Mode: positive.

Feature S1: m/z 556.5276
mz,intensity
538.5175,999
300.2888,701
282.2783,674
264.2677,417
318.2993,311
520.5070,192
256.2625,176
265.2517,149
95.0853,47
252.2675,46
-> Likely formula C34H69NO4 ([M+H]+, ion C34H70NO4+). Estimated probability 0.98. Retention time: 2924 s.
Peak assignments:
95.0853 C7H11+
252.2675 C17H34N+
256.2625 C16H34NO+
264.2677 C18H34N+
265.2517 C18H33O+
282.2783 C18H36NO+
300.2888 C18H38NO2+
318.2993 C18H40NO3+
520.5070 C34H66NO2+ loss of 2 H2O
538.5175 C34H68NO3+ loss of H2O

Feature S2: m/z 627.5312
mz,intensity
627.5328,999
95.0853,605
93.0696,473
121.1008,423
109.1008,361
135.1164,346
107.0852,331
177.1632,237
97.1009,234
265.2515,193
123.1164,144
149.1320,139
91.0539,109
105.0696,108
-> Likely formula C41H72O5 ([M+H-H2O]+, ion C41H71O4+). Class: Glycerolipids. Estimated probability 0.99. Retention time: 2993 s.
Peak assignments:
91.0539 C7H7+
93.0696 C7H9+
95.0853 C7H11+
97.1009 C7H13+
105.0696 C8H9+
107.0852 C8H11+
109.1008 C8H13+
121.1008 C9H13+
123.1164 C9H15+
135.1164 C10H15+
149.1320 C11H17+
177.1632 C13H21+
265.2515 C18H33O+
627.5328 C41H71O4+ (precursor)

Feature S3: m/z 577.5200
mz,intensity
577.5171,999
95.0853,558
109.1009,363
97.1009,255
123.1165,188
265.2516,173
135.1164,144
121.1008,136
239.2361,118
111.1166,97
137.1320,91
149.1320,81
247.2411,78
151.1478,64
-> Composition C37H69O4+; not identified further. Class: Glycerolipids. Estimated probability 1.00. Retention time: 3015 s.
Peak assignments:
95.0853 C7H11+
97.1009 C7H13+
109.1009 C8H13+
111.1166 C8H15+
121.1008 C9H13+
123.1165 C9H15+
135.1164 C10H15+
137.1320 C10H17+
149.1320 C11H17+
151.1478 C11H19+
239.2361 C16H31O+
247.2411 C18H31+
265.2516 C18H33O+
577.5171 C37H69O4+ (precursor)

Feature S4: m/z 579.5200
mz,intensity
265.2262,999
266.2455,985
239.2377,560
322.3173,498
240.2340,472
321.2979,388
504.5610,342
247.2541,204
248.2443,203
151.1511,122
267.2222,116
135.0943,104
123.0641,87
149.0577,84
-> Unknown. Retention time: 3024 s.

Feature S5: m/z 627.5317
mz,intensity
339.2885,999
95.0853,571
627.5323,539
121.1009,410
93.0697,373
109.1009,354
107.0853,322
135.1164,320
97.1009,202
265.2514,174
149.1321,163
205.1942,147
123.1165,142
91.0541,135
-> Likely formula C41H72O5 ([M+H-H2O]+, ion C41H71O4+). Estimated probability 0.96. Retention time: 3053 s.
Peak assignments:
91.0541 C7H7+
93.0697 C7H9+
95.0853 C7H11+
97.1009 C7H13+
107.0853 C8H11+
109.1009 C8H13+
121.1009 C9H13+
123.1165 C9H15+
135.1164 C10H15+
149.1321 C11H17+
205.1942 C15H25+
265.2514 C18H33O+
339.2885 C21H39O3+
627.5323 C41H71O4+ (precursor)

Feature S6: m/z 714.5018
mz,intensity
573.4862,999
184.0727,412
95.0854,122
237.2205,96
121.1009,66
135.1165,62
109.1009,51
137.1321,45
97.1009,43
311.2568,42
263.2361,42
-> Composition C39H73NO8P+; not identified further. Estimated probability 0.99. Retention time: 3122 s.
Peak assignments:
95.0854 C7H11+
97.1009 C7H13+
109.1009 C8H13+
121.1009 C9H13+
135.1165 C10H15+
137.1321 C10H17+
184.0727 C5H15NO4P+
237.2205 C16H29O+
263.2361 C18H31O+
311.2568 C19H35O3+
573.4862 C37H65O4+

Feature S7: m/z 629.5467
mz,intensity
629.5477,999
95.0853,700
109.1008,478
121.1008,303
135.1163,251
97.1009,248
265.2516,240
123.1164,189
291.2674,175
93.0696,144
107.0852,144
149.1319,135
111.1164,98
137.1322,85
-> Tentative composition C41H73O4+. Retention time: 3133 s.
Peak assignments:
93.0696 C7H9+
95.0853 C7H11+
97.1009 C7H13+
107.0852 C8H11+
109.1008 C8H13+
111.1164 C8H15+
121.1008 C9H13+
123.1164 C9H15+
135.1163 C10H15+
137.1322 C10H17+
149.1319 C11H17+
265.2516 C18H33O+
291.2674 C20H35O+
629.5477 C41H73O4+ (precursor)

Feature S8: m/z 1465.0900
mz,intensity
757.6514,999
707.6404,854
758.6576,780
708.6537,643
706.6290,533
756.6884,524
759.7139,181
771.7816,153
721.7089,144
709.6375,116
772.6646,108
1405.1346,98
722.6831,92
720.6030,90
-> No confident match or formula. Retention time: 3160 s.

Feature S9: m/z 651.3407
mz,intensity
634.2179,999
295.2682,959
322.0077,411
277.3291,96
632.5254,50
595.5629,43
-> No confident match or formula. Retention time: 3177 s.

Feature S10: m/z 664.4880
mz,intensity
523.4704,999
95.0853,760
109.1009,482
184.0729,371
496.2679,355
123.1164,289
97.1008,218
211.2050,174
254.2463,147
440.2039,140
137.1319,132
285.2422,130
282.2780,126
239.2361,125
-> Composition C35H71NO8P+; not identified further. Class: Glycerophospholipids. Estimated probability 1.00. Retention time: 3204 s.
Peak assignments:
95.0853 C7H11+
97.1008 C7H13+
109.1009 C8H13+
123.1164 C9H15+
137.1319 C10H17+
184.0729 C5H15NO4P+
211.2050 C14H27O+
239.2361 C16H31O+
254.2463 C16H32NO+
282.2780 C18H36NO+
285.2422 C17H33O3+
523.4704 C33H63O4+

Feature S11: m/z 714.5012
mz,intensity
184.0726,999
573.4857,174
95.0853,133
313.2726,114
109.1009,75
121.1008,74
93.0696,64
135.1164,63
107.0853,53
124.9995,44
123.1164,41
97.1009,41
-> Composition C39H73NO8P+; not identified further. Class: Glycerophospholipids. Estimated probability 0.99. Retention time: 3223 s.
Peak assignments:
93.0696 C7H9+
95.0853 C7H11+
97.1009 C7H13+
107.0853 C8H11+
109.1009 C8H13+
121.1008 C9H13+
123.1164 C9H15+
124.9995 C2H6O4P+
135.1164 C10H15+
184.0726 C5H15NO4P+
313.2726 C19H37O3+
573.4857 C37H65O4+

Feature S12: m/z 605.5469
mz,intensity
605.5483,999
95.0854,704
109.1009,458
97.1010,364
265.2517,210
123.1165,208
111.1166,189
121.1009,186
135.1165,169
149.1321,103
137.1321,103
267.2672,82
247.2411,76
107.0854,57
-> Likely formula C39H74O5 ([M+H-H2O]+, ion C39H73O4+). Class: Glycerolipids. Estimated probability 0.95. Retention time: 3234 s.
Peak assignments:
95.0854 C7H11+
97.1010 C7H13+
107.0854 C8H11+
109.1009 C8H13+
111.1166 C8H15+
121.1009 C9H13+
123.1165 C9H15+
135.1165 C10H15+
137.1321 C10H17+
149.1321 C11H17+
247.2411 C18H31+
265.2517 C18H33O+
267.2672 C18H35O+
605.5483 C39H73O4+ (precursor)

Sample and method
Source: Homo sapiens
MS platform: LTQ Orbitrap Velos
Time: 24 h
Treatment: icMERS-CoV infection
Material: primary human airway epithelial cells
Method: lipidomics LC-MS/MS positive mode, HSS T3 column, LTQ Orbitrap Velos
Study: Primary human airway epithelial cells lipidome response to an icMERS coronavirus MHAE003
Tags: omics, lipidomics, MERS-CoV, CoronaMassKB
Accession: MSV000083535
